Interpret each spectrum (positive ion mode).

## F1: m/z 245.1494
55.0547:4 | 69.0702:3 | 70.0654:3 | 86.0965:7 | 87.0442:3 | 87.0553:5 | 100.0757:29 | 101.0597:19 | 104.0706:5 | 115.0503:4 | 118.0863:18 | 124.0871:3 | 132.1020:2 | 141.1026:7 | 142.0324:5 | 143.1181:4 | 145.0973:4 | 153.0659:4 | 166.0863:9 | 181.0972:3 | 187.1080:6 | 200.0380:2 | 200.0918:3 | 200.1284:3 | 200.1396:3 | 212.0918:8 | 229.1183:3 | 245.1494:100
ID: Composition C11H21N2O4+; not identified further. Class: Carboxylic acids and derivatives. Confidence 0.99. Eluted at 31 s.
Peak formulas, by exact mass: 245.1494 C11H21N2O4+ (precursor); 229.1183 C10H17N2O4+; 200.1284 C10H18NO3+; 200.0918 C9H14NO4+; 187.1080 C8H15N2O3+; 181.0972 C9H13N2O2+; 166.0863 C9H12NO2+; 145.0973 C6H13N2O2+; 143.1181 C7H15N2O+; 141.1026 C7H13N2O+; 132.1020 C6H14NO2+; 118.0863 C5H12NO2+; 115.0503 C4H7N2O2+; 104.0706 C4H10NO2+; 101.0597 C5H9O2+; 100.0757 C5H10NO+; 87.0553 C3H7N2O+; 87.0442 C4H7O2+; 86.0965 C5H12N+; 70.0654 C4H8N+; 69.0702 C5H9+; 55.0547 C4H7+

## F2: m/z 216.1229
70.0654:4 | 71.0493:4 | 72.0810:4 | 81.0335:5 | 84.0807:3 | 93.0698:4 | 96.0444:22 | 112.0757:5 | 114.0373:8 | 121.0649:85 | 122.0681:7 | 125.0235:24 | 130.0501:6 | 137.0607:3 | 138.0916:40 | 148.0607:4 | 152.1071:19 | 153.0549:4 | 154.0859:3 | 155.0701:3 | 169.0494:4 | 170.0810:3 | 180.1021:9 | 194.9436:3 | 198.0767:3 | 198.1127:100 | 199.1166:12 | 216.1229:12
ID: C10H18NO4+; most likely C10H17NO4 as [M+H]+. No structure assigned. Confidence 0.92. Eluted at 44 s.
Peak formulas, by exact mass: 216.1229 C10H18NO4+ (precursor); 198.1127 C10H16NO3+; 180.1021 C10H14NO2+; 153.0549 C8H9O3+; 152.1071 C9H14NO+; 148.0607 C5H10NO4+; 138.0916 C8H12NO+; 130.0501 C5H8NO3+; 121.0649 C8H9O+; 112.0757 C6H10NO+; 96.0444 C5H6NO+; 93.0698 C7H9+; 81.0335 C5H5O+

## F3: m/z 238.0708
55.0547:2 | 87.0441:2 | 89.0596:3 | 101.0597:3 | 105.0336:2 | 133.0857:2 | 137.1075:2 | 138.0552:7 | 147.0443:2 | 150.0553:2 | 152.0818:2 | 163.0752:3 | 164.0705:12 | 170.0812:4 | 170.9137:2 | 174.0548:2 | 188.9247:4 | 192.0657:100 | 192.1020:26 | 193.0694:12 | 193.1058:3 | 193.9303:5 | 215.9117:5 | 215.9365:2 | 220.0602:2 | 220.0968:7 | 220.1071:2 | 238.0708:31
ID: C11H12NO5+; most likely C11H11NO5 as [M+H]+. No structure assigned. Confidence 0.93. Eluted at 43 s.
Peak formulas, by exact mass: 238.0708 C11H12NO5+ (precursor); 192.0657 C10H10NO3+; 164.0705 C9H10NO2+; 138.0552 C7H8NO2+

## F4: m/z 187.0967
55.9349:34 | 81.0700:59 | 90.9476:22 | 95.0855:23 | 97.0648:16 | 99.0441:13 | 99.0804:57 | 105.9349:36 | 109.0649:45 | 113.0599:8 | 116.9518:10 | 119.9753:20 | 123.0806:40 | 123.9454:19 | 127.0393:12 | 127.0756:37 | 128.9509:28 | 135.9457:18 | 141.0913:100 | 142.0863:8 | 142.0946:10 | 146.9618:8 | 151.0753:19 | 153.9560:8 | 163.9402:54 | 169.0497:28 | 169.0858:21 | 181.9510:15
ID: C9H15O4+; most likely C9H14O4 as [M+H]+. No structure assigned. Confidence 0.96. Eluted at 51 s.
Peak formulas, by exact mass: 169.0858 C9H13O3+; 151.0753 C9H11O2+; 141.0913 C8H13O2+; 127.0756 C7H11O2+; 127.0393 C6H7O3+; 123.0806 C8H11O+; 113.0599 C6H9O2+; 109.0649 C7H9O+; 99.0804 C6H11O+; 99.0441 C5H7O2+; 97.0648 C6H9O+; 95.0855 C7H11+; 81.0700 C6H9+

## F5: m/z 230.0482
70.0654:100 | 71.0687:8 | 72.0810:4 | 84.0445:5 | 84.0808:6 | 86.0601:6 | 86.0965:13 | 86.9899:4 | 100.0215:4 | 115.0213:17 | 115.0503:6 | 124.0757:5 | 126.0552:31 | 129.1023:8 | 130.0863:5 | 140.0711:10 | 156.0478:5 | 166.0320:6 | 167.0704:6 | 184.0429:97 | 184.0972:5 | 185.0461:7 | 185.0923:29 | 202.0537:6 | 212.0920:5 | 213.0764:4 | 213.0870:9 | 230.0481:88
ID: C9H12NO4S+; most likely C9H11NO4S as [M+H]+. No structure assigned. Class: Carboxylic acids and derivatives. Confidence 0.78. Eluted at 38 s.
Chance of each structure for C9H11NO4S [M+H]+: 0.07 CC1=C(C)C(=O)N(C(CS)C(=O)O)C1=O (in silico); 0.05 CC1=C(O)C(=O)C2(C)SCC(C(=O)O)N12; 0.88 something else
Peak formulas, by exact mass: 230.0481 C9H12NO4S+ (precursor); 202.0537 C8H12NO3S+; 184.0429 C8H10NO2S+; 167.0704 C9H11O3+; 166.0320 C8H8NOS+; 156.0478 C7H10NOS+; 140.0711 C7H10NO2+; 130.0863 C6H12NO2+; 126.0552 C6H8NO2+; 124.0757 C7H10NO+; 115.0213 C5H7OS+; 100.0215 C4H6NS+; 86.9899 C3H3OS+; 86.0601 C4H8NO+; 84.0808 C5H10N+; 84.0445 C4H6NO+; 70.0654 C4H8N+

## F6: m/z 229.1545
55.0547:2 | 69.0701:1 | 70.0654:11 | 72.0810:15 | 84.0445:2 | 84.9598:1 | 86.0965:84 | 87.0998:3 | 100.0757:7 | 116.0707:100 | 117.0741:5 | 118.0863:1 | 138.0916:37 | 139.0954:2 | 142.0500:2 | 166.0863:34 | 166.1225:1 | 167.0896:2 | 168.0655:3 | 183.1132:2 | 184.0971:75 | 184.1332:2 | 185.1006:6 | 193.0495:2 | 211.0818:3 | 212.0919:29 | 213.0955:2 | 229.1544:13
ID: C11H21N2O3+; most likely C11H20N2O3 as [M+H]+. No structure assigned. Class: Carboxylic acids and derivatives. Confidence 1.00. Eluted at 56 s.
Chance of each structure for C11H20N2O3 [M+H]+: 0.09 H-Ile-Pro-OH, CCC(C)C(N)C(=O)N1CCCC1C(=O)O; 0.07 Leucylproline, CC(C)CC(N)C(=O)N1CCCC1C(=O)O; 0.04 1-[(2S)-2-aminohexanoyl]pyrrolidine-2-carboxylic acid, CCCCC(N)C(=O)N1CCCC1C(=O)O; 0.80 something else
Peak formulas, by exact mass: 229.1544 C11H21N2O3+ (precursor); 184.0971 C9H14NO3+; 166.0863 C9H12NO2+; 138.0916 C8H12NO+; 116.0707 C5H10NO2+; 100.0757 C5H10NO+; 86.0965 C5H12N+; 72.0810 C4H10N+; 70.0654 C4H8N+

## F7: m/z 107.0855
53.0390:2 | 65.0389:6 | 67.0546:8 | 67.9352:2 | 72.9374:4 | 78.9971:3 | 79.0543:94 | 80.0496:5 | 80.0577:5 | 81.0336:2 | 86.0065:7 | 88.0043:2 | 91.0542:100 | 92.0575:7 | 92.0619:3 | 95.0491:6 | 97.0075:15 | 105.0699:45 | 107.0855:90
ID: Composition C8H11+; not identified further. Confidence 1.00. Eluted at 55 s.
Chance of each structure for C8H12O [M+H-H2O]+: 0.07 2,5-dimethylcyclohexa-2,4-dien-1-ol, CC1=CC=C(C)C(O)C1; 0.06 1,5-dimethylcyclohexa-2,4-dien-1-ol, CC1=CC=CC(C)(O)C1; 0.05 1,4-dimethylcyclohexa-2,4-dien-1-ol, CC1=CCC(C)(O)C=C1; 0.82 something else
Peak formulas, by exact mass: 107.0855 C8H11+ (precursor); 91.0542 C7H7+; 79.0543 C6H7+; 67.0546 C5H7+; 65.0389 C5H5+

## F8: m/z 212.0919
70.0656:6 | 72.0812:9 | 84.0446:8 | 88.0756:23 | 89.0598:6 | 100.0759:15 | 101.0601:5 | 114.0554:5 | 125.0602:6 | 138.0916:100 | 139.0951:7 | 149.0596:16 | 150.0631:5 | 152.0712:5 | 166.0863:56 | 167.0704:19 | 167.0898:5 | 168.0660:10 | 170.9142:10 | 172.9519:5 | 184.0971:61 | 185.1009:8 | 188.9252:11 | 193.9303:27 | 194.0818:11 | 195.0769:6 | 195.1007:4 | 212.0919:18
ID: C10H14NO4+; most likely C10H13NO4 as [M+H]+. No structure assigned. Confidence 0.80. Eluted at 50 s.
Peak formulas, by exact mass: 212.0919 C10H14NO4+ (precursor); 194.0818 C10H12NO3+; 184.0971 C9H14NO3+; 168.0660 C8H10NO3+; 167.0704 C9H11O3+; 166.0863 C9H12NO2+; 152.0712 C8H10NO2+; 149.0596 C9H9O2+; 138.0916 C8H12NO+; 125.0602 C7H9O2+; 114.0554 C5H8NO2+; 101.0601 C5H9O2+; 100.0759 C5H10NO+; 89.0598 C4H9O2+; 88.0756 C4H10NO+; 84.0446 C4H6NO+; 72.0812 C4H10N+; 70.0656 C4H8N+

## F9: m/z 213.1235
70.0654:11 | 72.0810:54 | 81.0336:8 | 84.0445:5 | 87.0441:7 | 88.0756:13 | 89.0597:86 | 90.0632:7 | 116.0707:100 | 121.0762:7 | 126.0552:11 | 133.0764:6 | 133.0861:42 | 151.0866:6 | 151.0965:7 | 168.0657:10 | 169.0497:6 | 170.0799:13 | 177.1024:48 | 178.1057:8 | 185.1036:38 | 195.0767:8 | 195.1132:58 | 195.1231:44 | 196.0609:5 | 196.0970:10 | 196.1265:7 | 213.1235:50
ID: C10H17N2O3+; most likely C10H16N2O3 as [M+H]+. No structure assigned. Confidence 0.92. Eluted at 34 s.
Chance of each structure for C10H16N2O3 [M+H]+: 0.16 OCCc1cnc(CCO)c(CCO)n1 (in silico); 0.84 something else
Peak formulas, by exact mass: 213.1235 C10H17N2O3+ (precursor); 196.0970 C10H14NO3+; 195.1132 C10H15N2O2+; 177.1024 C10H13N2O+; 168.0657 C8H10NO3+; 151.0866 C8H11N2O+; 133.0861 C6H13O3+; 133.0764 C8H9N2+; 126.0552 C6H8NO2+; 121.0762 C7H9N2+; 116.0707 C5H10NO2+; 89.0597 C4H9O2+; 88.0756 C4H10NO+; 87.0441 C4H7O2+; 84.0445 C4H6NO+; 81.0336 C5H5O+; 72.0810 C4H10N+; 70.0654 C4H8N+

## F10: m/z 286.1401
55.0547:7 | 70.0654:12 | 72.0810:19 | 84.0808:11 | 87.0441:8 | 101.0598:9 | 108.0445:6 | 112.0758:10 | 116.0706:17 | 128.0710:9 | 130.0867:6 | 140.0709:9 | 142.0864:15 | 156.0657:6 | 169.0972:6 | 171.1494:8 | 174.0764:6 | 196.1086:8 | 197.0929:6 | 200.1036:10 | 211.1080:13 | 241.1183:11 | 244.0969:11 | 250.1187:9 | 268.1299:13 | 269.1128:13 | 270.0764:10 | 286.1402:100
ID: Precursor ion composition C12H20N3O5+; no structure assigned. Eluted at 28 s.
Peak formulas, by exact mass: 286.1402 C12H20N3O5+ (precursor); 269.1128 C12H17N2O5+; 268.1299 C12H18N3O4+; 250.1187 C12H16N3O3+; 241.1183 C11H17N2O4+; 211.1080 C10H15N2O3+; 200.1036 C8H14N3O3+; 197.0929 C9H13N2O3+; 196.1086 C9H14N3O2+; 174.0764 C7H12NO4+; 171.1494 C9H19N2O+; 169.0972 C8H13N2O2+; 156.0657 C7H10NO3+; 142.0864 C7H12NO2+; 140.0709 C7H10NO2+; 130.0867 C6H12NO2+; 128.0710 C6H10NO2+; 116.0706 C5H10NO2+; 112.0758 C6H10NO+; 108.0445 C6H6NO+; 101.0598 C5H9O2+; 87.0441 C4H7O2+; 84.0808 C5H10N+; 72.0810 C4H10N+; 70.0654 C4H8N+; 55.0547 C4H7+

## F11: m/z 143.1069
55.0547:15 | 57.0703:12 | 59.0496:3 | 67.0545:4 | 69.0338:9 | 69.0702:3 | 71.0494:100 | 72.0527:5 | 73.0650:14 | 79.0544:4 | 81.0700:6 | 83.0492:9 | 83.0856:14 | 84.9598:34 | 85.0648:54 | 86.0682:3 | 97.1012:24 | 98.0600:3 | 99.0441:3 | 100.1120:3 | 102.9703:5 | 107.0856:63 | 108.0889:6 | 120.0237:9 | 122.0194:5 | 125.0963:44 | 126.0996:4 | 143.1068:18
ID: C8H15O2+; most likely C8H14O2 as [M+H]+. No structure assigned. Confidence 0.89. Eluted at 53 s.
Peak formulas, by exact mass: 143.1068 C8H15O2+ (precursor); 125.0963 C8H13O+; 107.0856 C8H11+; 97.1012 C7H13+; 85.0648 C5H9O+; 83.0856 C6H11+; 83.0492 C5H7O+; 81.0700 C6H9+; 73.0650 C4H9O+; 71.0494 C4H7O+; 69.0338 C4H5O+; 67.0545 C5H7+; 57.0703 C4H9+; 55.0547 C4H7+

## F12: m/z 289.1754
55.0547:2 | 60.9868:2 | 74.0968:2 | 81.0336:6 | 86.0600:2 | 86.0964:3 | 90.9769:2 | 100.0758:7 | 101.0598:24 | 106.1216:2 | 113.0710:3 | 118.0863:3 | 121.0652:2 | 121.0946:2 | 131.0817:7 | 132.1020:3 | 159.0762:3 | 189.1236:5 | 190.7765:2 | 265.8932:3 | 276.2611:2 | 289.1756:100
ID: Composition C13H25N2O5+; not identified further. Confidence 1.00. Eluted at 46 s.
Peak formulas, by exact mass: 289.1756 C13H25N2O5+ (precursor); 189.1236 C8H17N2O3+; 159.0762 C6H11N2O3+; 132.1020 C6H14NO2+; 131.0817 C5H11N2O2+; 121.0652 C8H9O+; 118.0863 C5H12NO2+; 113.0710 C5H9N2O+; 101.0598 C5H9O2+; 100.0758 C5H10NO+; 86.0964 C5H12N+; 86.0600 C4H8NO+; 81.0336 C5H5O+; 74.0968 C4H12N+; 55.0547 C4H7+

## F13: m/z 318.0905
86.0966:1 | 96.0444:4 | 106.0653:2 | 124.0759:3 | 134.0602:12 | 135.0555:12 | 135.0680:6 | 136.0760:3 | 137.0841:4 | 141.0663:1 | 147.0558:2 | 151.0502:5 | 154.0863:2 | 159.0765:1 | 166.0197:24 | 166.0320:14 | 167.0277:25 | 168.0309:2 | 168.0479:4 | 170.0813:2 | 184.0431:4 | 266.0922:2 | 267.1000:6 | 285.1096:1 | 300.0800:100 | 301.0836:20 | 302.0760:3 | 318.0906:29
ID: C15H16N3O3S+; most likely C15H15N3O3S as [M+H]+. No structure assigned. Class: Benzimidazoles. Confidence 0.86. Eluted at 49 s.
Chance of each structure for C15H15N3O3S [M+H]+: 0.10 Cc1c(CSc2nc3ccc(O)cc3[nH]2)[nH]cc(CO)c1=O (in silico); 0.90 something else
Peak formulas, by exact mass: 318.0906 C15H16N3O3S+ (precursor); 300.0800 C15H14N3O2S+; 168.0479 C8H10NOS+; 167.0277 C7H7N2OS+; 166.0320 C8H8NOS+; 166.0197 C7H6N2OS+•; 151.0502 C7H7N2O2+; 135.0555 C7H7N2O+; 134.0602 C8H8NO+

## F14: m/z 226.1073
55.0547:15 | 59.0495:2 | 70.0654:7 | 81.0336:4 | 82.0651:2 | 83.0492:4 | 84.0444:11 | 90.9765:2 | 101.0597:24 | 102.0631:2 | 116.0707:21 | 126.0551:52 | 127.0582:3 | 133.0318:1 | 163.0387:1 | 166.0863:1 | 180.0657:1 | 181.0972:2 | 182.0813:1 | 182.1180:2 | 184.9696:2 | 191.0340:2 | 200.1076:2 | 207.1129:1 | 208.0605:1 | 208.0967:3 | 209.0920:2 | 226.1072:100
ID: C11H16NO4+; most likely C11H15NO4 as [M+H]+. No structure assigned. Confidence 0.90. Eluted at 43 s.
Chance of each structure for C11H15NO4 [M+H]+: 0.17 5-(3-hydroxy-2-methyl-4-oxo-1-pyridinyl)pentanoic acid, Cc1c(O)c(=O)ccn1CCCCC(=O)O; 0.06 Cc1cc(O)cc(=O)n1CCCCC(=O)O (in silico); 0.77 something else
Peak formulas, by exact mass: 226.1072 C11H16NO4+ (precursor); 208.0967 C11H14NO3+; 126.0551 C6H8NO2+; 116.0707 C5H10NO2+; 101.0597 C5H9O2+; 84.0444 C4H6NO+; 83.0492 C5H7O+; 81.0336 C5H5O+; 70.0654 C4H8N+; 59.0495 C3H7O+; 55.0547 C4H7+

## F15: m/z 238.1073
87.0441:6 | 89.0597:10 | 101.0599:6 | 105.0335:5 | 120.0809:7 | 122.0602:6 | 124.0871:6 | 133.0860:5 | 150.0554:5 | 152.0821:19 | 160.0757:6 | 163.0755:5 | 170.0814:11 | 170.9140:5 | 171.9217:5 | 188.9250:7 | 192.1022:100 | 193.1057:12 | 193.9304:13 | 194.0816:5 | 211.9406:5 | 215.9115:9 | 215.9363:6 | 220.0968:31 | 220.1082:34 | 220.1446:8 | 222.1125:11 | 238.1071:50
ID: Composition C12H16NO4+; not identified further. Confidence 0.95. Eluted at 40 s.
Peak formulas, by exact mass: 238.1071 C12H16NO4+ (precursor); 220.0968 C12H14NO3+; 194.0816 C10H12NO3+; 192.1022 C11H14NO2+; 170.0814 C8H12NO3+; 163.0755 C10H11O2+; 160.0757 C10H10NO+; 150.0554 C8H8NO2+; 133.0860 C6H13O3+; 122.0602 C7H8NO+; 120.0809 C8H10N+; 105.0335 C7H5O+; 101.0599 C5H9O2+; 89.0597 C4H9O2+; 87.0441 C4H7O2+

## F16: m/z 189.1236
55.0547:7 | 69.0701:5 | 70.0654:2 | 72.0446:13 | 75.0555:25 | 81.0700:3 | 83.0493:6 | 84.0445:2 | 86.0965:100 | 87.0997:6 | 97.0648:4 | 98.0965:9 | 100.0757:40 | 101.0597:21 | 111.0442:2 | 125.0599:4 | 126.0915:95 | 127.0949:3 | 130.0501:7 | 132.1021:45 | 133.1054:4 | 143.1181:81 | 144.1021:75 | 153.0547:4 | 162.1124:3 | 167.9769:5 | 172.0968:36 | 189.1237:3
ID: C8H17N2O3+; most likely C8H16N2O3 as [M+H]+. No structure assigned. Class: Carboxylic acids and derivatives. Confidence 0.97. Eluted at 34 s.
Chance of each structure for C8H16N2O3 [M+H]+: 0.21 Gly-Ile, CCC(C)C(NC(=O)CN)C(=O)O; 0.04 Gly-Leu, CC(C)CC(NC(=O)CN)C(=O)O; 0.75 something else
Peak formulas, by exact mass: 189.1237 C8H17N2O3+ (precursor); 172.0968 C8H14NO3+; 144.1021 C7H14NO2+; 143.1181 C7H15N2O+; 132.1021 C6H14NO2+; 130.0501 C5H8NO3+; 126.0915 C7H12NO+; 101.0597 C5H9O2+; 100.0757 C5H10NO+; 98.0965 C6H12N+; 86.0965 C5H12N+; 83.0493 C5H7O+; 75.0555 C2H7N2O+; 72.0446 C3H6NO+; 69.0701 C5H9+; 55.0547 C4H7+

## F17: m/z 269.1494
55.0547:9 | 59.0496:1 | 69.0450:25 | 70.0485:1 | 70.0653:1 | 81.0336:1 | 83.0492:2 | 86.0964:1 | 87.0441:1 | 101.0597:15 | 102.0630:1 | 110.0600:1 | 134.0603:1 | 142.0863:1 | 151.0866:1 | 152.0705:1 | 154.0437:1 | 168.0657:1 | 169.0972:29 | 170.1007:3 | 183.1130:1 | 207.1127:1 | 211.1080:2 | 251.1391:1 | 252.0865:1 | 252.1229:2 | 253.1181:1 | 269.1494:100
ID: Best ion formula, uncertain: C13H21N2O4+. Confidence 0.69. Eluted at 31 s.
Chance of each structure for C13H21N2O4 [M]+: 0.17 O=C(O)CCCCn1cc[n+](CCCCC(=O)O)c1 (in silico); 0.83 something else
Peak formulas, by exact mass: 269.1494 C13H21N2O4+ (precursor); 252.1229 C13H18NO4+; 211.1080 C10H15N2O3+; 169.0972 C8H13N2O2+; 101.0597 C5H9O2+; 83.0492 C5H7O+; 69.0450 C3H5N2+; 55.0547 C4H7+

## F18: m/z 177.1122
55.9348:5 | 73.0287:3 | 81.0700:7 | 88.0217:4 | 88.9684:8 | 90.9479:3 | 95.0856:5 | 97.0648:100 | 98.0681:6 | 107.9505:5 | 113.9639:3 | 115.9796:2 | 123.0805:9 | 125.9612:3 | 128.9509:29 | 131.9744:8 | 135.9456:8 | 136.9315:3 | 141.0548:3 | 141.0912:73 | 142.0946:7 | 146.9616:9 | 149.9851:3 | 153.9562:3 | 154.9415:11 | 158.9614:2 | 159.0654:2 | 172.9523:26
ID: C8H17O4+; most likely C8H16O4 as [M+H]+. No structure assigned. Confidence 0.92. Eluted at 42 s.
Chance of each structure for C8H16O4 [M+H]+: 0.18 CC(O)C1(O)CCC(O)OC1C (in silico); 0.04 2,3-Dihydropyrenophorolic acid, CC(O)CCC(O)CCC(=O)O; 0.78 something else
Peak formulas, by exact mass: 141.0912 C8H13O2+; 123.0805 C8H11O+; 97.0648 C6H9O+; 95.0856 C7H11+; 81.0700 C6H9+

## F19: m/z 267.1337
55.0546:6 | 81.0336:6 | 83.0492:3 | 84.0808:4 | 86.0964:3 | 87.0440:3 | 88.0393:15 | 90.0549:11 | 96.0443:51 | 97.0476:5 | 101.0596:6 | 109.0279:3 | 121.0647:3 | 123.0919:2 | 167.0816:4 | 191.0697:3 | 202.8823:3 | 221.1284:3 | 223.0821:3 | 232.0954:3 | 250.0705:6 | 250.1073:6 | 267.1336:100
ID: Composition C13H19N2O4+; not identified further. Class: Carboxylic acids and derivatives. Confidence 0.94. Eluted at 40 s.
Peak formulas, by exact mass: 267.1336 C13H19N2O4+ (precursor); 250.1073 C13H16NO4+; 221.1284 C12H17N2O2+; 191.0697 C11H11O3+; 167.0816 C8H11N2O2+; 123.0919 C7H11N2+; 121.0647 C8H9O+; 109.0279 C6H5O2+; 101.0596 C5H9O2+; 96.0443 C5H6NO+; 90.0549 C3H8NO2+; 88.0393 C3H6NO2+; 87.0440 C4H7O2+; 86.0964 C5H12N+; 84.0808 C5H10N+; 83.0492 C5H7O+; 81.0336 C5H5O+; 55.0546 C4H7+

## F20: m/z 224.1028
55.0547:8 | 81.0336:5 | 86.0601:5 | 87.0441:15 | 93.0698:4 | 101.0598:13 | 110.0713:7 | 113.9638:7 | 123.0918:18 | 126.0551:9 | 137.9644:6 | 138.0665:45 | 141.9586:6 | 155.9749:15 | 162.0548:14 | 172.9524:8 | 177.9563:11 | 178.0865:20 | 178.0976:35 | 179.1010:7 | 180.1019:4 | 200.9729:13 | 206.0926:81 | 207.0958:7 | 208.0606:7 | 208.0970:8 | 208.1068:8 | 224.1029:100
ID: Composition C10H14N3O3+; not identified further. Confidence 0.98. Eluted at 33 s.
Peak formulas, by exact mass: 224.1029 C10H14N3O3+ (precursor); 206.0926 C10H12N3O2+; 178.0976 C9H12N3O+; 162.0548 C9H8NO2+; 138.0665 C6H8N3O+; 126.0551 C6H8NO2+; 123.0918 C7H11N2+; 110.0713 C5H8N3+; 101.0598 C5H9O2+; 93.0698 C7H9+; 87.0441 C4H7O2+; 86.0601 C4H8NO+; 81.0336 C5H5O+; 55.0547 C4H7+

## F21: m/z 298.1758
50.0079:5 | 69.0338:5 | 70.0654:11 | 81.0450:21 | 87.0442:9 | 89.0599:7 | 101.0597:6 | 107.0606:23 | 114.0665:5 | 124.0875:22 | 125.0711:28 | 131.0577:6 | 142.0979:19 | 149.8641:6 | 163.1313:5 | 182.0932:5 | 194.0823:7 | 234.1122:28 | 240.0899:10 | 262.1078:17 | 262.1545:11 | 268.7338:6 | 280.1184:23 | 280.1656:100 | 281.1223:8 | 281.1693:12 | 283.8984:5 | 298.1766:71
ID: C14H24N3O4+; most likely C14H23N3O4 as [M+H]+. No structure assigned. Class: Fatty Acyls. Confidence 0.89. Eluted at 45 s.
Chance of each structure for C14H23N3O4 [M+H]+: 0.20 O=C(O)CCCCCCC(=O)NC(CO)Cc1cnc[nH]1 (in silico); 0.80 something else
Peak formulas, by exact mass: 298.1766 C14H24N3O4+ (precursor); 280.1656 C14H22N3O3+; 262.1545 C14H20N3O2+; 234.1122 C13H16NO3+; 182.0932 C8H12N3O2+; 142.0979 C6H12N3O+; 125.0711 C6H9N2O+; 124.0875 C6H10N3+; 114.0665 C4H8N3O+; 107.0606 C6H7N2+; 101.0597 C5H9O2+; 87.0442 C4H7O2+; 81.0450 C4H5N2+; 70.0654 C4H8N+; 69.0338 C4H5O+

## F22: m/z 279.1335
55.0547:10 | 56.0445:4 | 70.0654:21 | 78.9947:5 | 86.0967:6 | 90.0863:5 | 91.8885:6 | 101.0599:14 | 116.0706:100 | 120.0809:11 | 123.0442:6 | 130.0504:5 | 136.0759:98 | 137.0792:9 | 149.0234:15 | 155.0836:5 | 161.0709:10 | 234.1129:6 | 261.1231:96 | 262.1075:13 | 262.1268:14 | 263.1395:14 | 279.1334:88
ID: C14H19N2O4+; most likely C14H18N2O4 as [M+H]+. No structure assigned. Class: Carboxylic acids and derivatives. Confidence 0.99. Eluted at 41 s.
Chance of each structure for C14H18N2O4 [M+H]+: 0.30 tyrosyl-proline, NC(Cc1ccc(O)cc1)C(=O)N1CCCC1C(=O)O; 0.70 something else
Peak formulas, by exact mass: 279.1334 C14H19N2O4+ (precursor); 262.1075 C14H16NO4+; 261.1231 C14H17N2O3+; 234.1129 C13H16NO3+; 161.0709 C9H9N2O+; 149.0234 C8H5O3+; 136.0759 C8H10NO+; 130.0504 C5H8NO3+; 123.0442 C7H7O2+; 120.0809 C8H10N+; 116.0706 C5H10NO2+; 101.0599 C5H9O2+; 86.0967 C5H12N+; 70.0654 C4H8N+; 55.0547 C4H7+

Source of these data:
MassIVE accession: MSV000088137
